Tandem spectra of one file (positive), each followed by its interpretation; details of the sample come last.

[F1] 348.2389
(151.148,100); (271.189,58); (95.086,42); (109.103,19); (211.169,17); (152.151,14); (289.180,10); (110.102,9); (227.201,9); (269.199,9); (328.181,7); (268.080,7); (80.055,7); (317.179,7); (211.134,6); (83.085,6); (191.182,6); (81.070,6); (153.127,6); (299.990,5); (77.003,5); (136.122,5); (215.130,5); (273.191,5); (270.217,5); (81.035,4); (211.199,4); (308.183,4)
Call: C17H34NO6+; most likely C17H30O6 as [M+NH4]+. No structure assigned. RT = 5.8 min.
Structure candidates for C17H30O6 [M+NH4]+, most likely first: (3,7-diacetyloxy-2,8-dimethylnonan-5-yl) acetate, CC(=O)OC(CC(OC(C)=O)C(C)C)CC(OC(C)=O)C(C)C (0.13); CCCCCCCCC(OC(C)=O)C(COC(C)=O)OC(C)=O (in silico) (0.11); none of these (0.76)
Peak assignments: m/z 81.070 C6H9+; m/z 83.085 C6H11+; m/z 95.086 C7H11+; m/z 151.148 C11H19+ (C6H15NO6 lost); m/z 153.127 C10H17O+ (C7H17NO5 lost); m/z 211.169 C13H23O2+ (C4H11NO4 lost); m/z 227.201 C14H27O2+ (C3H7NO4 lost); m/z 271.189 C15H27O4+ (C2H7NO2 lost)

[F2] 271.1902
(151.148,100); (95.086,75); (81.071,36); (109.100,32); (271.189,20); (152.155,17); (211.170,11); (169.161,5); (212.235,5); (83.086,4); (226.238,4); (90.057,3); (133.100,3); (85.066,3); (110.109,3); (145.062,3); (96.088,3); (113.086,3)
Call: C15H27O4+; most likely C15H26O4 as [M+H]+. No structure assigned. RT = 5.9 min.
Structure candidates for C15H26O4 [M+H]+, most likely first: [(Z)-2-acetyloxyundec-5-enyl] acetate, CCCCCC=CCCC(COC(C)=O)OC(C)=O (0.08); CC(=O)OCCC1C(C)(C)CCCC1(C)OC(C)=O (0.04); CCCCCC=CCC(CCOC(C)=O)OC(C)=O (in silico) (0.03); none of these (0.85)
Peak assignments: m/z 83.086 C6H11+ (C9H16O4 lost); m/z 95.086 C7H11+ (C8H16O4 lost); m/z 109.100 C8H13+ (C7H14O4 lost); m/z 151.148 C11H19+ (C4H8O4 lost); m/z 211.170 C13H23O2+ (C2H4O2 lost); m/z 271.189 C15H27O4+ (precursor)

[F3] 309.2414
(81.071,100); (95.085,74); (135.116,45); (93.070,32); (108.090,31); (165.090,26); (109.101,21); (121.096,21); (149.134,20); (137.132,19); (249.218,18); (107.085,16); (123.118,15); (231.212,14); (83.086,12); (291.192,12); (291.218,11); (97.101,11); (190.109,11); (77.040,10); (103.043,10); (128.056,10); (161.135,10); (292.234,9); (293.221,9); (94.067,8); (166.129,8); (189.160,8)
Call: The ion is C19H33O3+. RT = 5.9 min.
Peak assignments: m/z 81.071 C6H9+; m/z 83.086 C6H11+; m/z 93.070 C7H9+; m/z 95.085 C7H11+; m/z 97.101 C7H13+; m/z 107.085 C8H11+; m/z 109.101 C8H13+; m/z 135.116 C10H15+ (C9H18O3 lost); m/z 137.132 C10H17+ (C9H16O3 lost); m/z 165.090 C10H13O2+ (C9H20O lost); m/z 231.212 C17H27+ (C2H6O3 lost)

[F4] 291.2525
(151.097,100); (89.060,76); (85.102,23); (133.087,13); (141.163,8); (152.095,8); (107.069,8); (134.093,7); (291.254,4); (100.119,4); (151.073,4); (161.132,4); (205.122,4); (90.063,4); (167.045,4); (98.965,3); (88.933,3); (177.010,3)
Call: C16H35O4+; most likely C16H34O4 as [M+H]+. No structure assigned. RT = 5.9 min.
Structure candidates for C16H34O4 [M+H]+, most likely first: 2-[2-(2-decoxyethoxy)ethoxy]ethanol, CCCCCCCCCCOCCOCCOCCO (0.30); 2-[2-[2-(8-methylnonoxy)ethoxy]ethoxy]ethanol, CC(C)CCCCCCCOCCOCCOCCO (0.16); 2-[2-[2-(7-methylnonoxy)ethoxy]ethoxy]ethanol, CCC(C)CCCCCCOCCOCCOCCO (0.06); 2-[2-[2-(3-methylnonoxy)ethoxy]ethoxy]ethanol, CCCCCCC(C)CCOCCOCCOCCO (0.06); none of these (0.42)
Peak assignments: m/z 85.102 C6H13+; m/z 107.069 C4H11O3+ (C12H24O lost); m/z 141.163 C10H21+ (C6H14O4 lost); m/z 151.097 C6H15O4+ (C10H20 lost); m/z 291.254 C16H35O4+ (precursor)

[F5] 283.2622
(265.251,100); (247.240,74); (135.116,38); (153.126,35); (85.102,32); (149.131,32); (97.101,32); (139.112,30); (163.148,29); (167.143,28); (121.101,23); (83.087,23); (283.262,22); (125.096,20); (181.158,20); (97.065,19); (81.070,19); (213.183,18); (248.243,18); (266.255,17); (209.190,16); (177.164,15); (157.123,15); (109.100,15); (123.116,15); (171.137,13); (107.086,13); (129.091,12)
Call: The ion is C18H35O2+. RT = 6.5 min.
Peak assignments: m/z 81.070 C6H9+; m/z 85.102 C6H13+ (C12H22O2 lost); m/z 97.065 C6H9O+ (C12H26O lost); m/z 97.101 C7H13+ (C11H22O2 lost); m/z 107.086 C8H11+ (C10H24O2 lost); m/z 109.100 C8H13+ (C10H22O2 lost); m/z 121.101 C9H13+ (C9H22O2 lost); m/z 123.116 C9H15+ (C9H20O2 lost); m/z 125.096 C8H13O+ (C10H22O lost); m/z 129.091 C7H13O2+ (C11H22 lost); m/z 135.116 C10H15+ (C8H20O2 lost); m/z 139.112 C9H15O+ (C9H20O lost); m/z 153.126 C10H17O+ (C8H18O lost); m/z 167.143 C11H19O+ (C7H16O lost); m/z 171.137 C10H19O2+ (C8H16 lost); m/z 181.158 C12H21O+ (C6H14O lost); m/z 209.190 C14H25O+ (C4H10O lost); m/z 247.240 C18H31+ (2 H2O lost); m/z 265.251 C18H33O+ (H2O lost); m/z 283.262 C18H35O2+ (precursor)

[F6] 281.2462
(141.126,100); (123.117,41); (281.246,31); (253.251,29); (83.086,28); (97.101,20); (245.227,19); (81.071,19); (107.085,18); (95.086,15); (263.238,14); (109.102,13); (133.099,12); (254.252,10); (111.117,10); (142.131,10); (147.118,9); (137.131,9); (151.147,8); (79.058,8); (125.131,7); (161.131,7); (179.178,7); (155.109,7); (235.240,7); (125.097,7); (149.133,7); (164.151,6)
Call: The ion is C18H33O2+. RT = 6.7 min.
Peak assignments: m/z 81.071 C6H9+; m/z 83.086 C6H11+ (C12H22O2 lost); m/z 95.086 C7H11+ (C11H22O2 lost); m/z 97.101 C7H13+ (C11H20O2 lost); m/z 107.085 C8H11+ (C10H22O2 lost); m/z 109.102 C8H13+ (C10H20O2 lost); m/z 111.117 C8H15+ (C10H18O2 lost); m/z 123.117 C9H15+ (C9H18O2 lost); m/z 125.097 C8H13O+ (C10H20O lost); m/z 137.131 C10H17+ (C8H16O2 lost); m/z 141.126 C9H17O+ (C9H16O lost); m/z 149.133 C11H17+ (C7H16O2 lost); m/z 151.147 C11H19+ (C7H14O2 lost); m/z 179.178 C13H23+ (C5H10O2 lost); m/z 235.240 C17H31+ (CH2O2 lost); m/z 245.227 C18H29+ (2 H2O lost); m/z 253.251 C17H33O+ (CO lost); m/z 263.238 C18H31O+ (H2O lost); m/z 281.246 C18H33O2+ (precursor)

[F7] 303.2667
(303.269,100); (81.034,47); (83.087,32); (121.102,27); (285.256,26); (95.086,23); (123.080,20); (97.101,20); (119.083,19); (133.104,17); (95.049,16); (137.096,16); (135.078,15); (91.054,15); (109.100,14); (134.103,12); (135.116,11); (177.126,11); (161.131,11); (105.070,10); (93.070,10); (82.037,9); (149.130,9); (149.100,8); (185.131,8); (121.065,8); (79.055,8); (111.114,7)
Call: The ion is C21H35O+. RT = 7.4 min.
Peak assignments: m/z 79.055 C6H7+; m/z 81.034 C5H5O+; m/z 91.054 C7H7+; m/z 93.070 C7H9+; m/z 95.049 C6H7O+; m/z 95.086 C7H11+; m/z 97.101 C7H13+; m/z 105.070 C8H9+ (C13H26O lost); m/z 121.065 C8H9O+ (C13H26 lost); m/z 121.102 C9H13+ (C12H22O lost); m/z 123.080 C8H11O+ (C13H24 lost); m/z 135.116 C10H15+ (C11H20O lost); m/z 137.096 C9H13O+ (C12H22 lost); m/z 161.131 C12H17+ (C9H18O lost); m/z 177.126 C12H17O+ (C9H18 lost); m/z 285.256 C21H33+ (H2O lost); m/z 303.269 C21H35O+ (precursor)

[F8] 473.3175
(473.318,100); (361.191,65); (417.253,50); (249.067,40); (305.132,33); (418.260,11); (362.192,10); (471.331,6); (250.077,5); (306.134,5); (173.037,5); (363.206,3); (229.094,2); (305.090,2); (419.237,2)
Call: C29H46O3P+; most likely C29H45O3P as [M+H]+. No structure assigned. RT = 8.4 min.
Structure candidates for C29H45O3P [M+H]+, most likely first: CC(C)(C)c1ccc(OP(C)(=O)Oc2ccc(C(C)(C)C)cc2C(C)(C)C)c(C(C)(C)C)c1 (0.25); bis(2,4-ditert-butylphenyl) methyl phosphite, COP(Oc1ccc(C(C)(C)C)cc1C(C)(C)C)Oc1ccc(C(C)(C)C)cc1C(C)(C)C (0.14); Cc1cc(C(C)(C)C)c(OP(O)Oc2ccc(C(C)(C)C)cc2C(C)(C)C)c(C(C)(C)C)c1 (0.11); none of these (0.50)
Peak assignments: m/z 249.067 C13H14O3P+; m/z 361.191 C21H30O3P+ (C8H16 lost); m/z 417.253 C25H38O3P+ (C4H8 lost); m/z 418.260 C25H39O3P+•; m/z 473.318 C29H46O3P+ (precursor)

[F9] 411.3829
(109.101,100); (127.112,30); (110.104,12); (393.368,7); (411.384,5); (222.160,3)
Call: The ion is C26H51O3+. RT = 8.4 min.
Peak assignments: m/z 109.101 C8H13+; m/z 127.112 C8H15O+; m/z 411.384 C26H51O3+ (precursor)

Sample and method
Source: Homo sapiens
Instrument: maXis
Study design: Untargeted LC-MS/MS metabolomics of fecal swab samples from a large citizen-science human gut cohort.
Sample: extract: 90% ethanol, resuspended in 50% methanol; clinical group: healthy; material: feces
Project: AmericanGut3K dataset
